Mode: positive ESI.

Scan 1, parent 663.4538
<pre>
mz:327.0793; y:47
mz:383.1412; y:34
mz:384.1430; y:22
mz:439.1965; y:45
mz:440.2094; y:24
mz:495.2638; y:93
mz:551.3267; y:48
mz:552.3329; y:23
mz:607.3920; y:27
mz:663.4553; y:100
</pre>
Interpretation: [M+H]+ of C42H63O4P. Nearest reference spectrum Tris(2,4-di-tert-butylphenyl)phosphate, CC(C)(C)c1ccc(OP(=O)(Oc2ccc(C(C)(C)C)cc2C(C)(C)C)Oc2ccc(C(C)(C)C)cc2C(C)(C)C)c(C(C)(C)C)c1; the fit is partial, so an isomer is as likely. tR 9.3 min.
Peak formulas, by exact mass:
  m/z 383.1412 C22H24O4P+
  m/z 495.2638 C30H40O4P+
  m/z 551.3267 C34H48O4P+
  m/z 607.3920 C38H56O4P+ (loss of C4H8)
  m/z 663.4553 precursor

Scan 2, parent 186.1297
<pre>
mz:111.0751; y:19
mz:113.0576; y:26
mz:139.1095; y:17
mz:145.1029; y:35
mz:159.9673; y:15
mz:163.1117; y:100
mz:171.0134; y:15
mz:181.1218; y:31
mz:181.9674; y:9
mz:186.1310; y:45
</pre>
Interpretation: No annotation. tR 3.6 min.

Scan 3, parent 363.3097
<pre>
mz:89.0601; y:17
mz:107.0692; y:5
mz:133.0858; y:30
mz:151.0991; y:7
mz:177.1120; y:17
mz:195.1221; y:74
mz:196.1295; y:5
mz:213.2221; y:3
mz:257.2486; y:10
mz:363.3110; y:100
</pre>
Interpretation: [M+H]+ of C20H42O5. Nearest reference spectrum 3,6,9,12-Tetraoxatetracosan-1-ol, O(CCCCCCCCCCCC)CCOCCOCCOCCO; the fit is partial, so an isomer is as likely. Chain, branch and double-bond positions are not determined. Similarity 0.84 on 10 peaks. tR 6.7 min.
Peak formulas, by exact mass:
  m/z 195.1221 C8H19O5+
  m/z 213.2221 C14H29O+
  m/z 257.2486 C16H33O2+
  m/z 363.3110 precursor

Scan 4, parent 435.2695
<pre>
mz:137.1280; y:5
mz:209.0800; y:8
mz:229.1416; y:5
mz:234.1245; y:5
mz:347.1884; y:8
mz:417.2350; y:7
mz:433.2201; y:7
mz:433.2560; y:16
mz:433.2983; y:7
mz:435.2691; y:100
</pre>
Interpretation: Unknown. tR 4.2 min.

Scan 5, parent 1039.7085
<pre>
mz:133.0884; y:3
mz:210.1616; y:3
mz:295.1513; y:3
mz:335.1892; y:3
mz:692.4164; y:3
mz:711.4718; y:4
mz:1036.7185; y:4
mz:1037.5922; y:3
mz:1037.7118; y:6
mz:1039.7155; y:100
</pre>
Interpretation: No annotation. tR 7.9 min.

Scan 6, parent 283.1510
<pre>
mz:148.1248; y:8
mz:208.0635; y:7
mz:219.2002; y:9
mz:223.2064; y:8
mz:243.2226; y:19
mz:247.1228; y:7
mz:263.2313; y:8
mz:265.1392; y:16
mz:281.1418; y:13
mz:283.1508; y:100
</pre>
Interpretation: Not annotated. tR 2.4 min.

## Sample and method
Organism: Homo sapiens
Acquired on: maXis
Preparation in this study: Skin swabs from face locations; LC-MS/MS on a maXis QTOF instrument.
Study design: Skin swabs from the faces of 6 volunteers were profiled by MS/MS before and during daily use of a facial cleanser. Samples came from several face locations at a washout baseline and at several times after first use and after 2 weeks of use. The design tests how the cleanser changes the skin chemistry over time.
Run details: treatment: no cleanser (washout, water only); time: end of washout, week 4; material: facial skin swab
Project: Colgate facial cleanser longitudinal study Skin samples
Keywords: Facial cleanser, skin, temporal
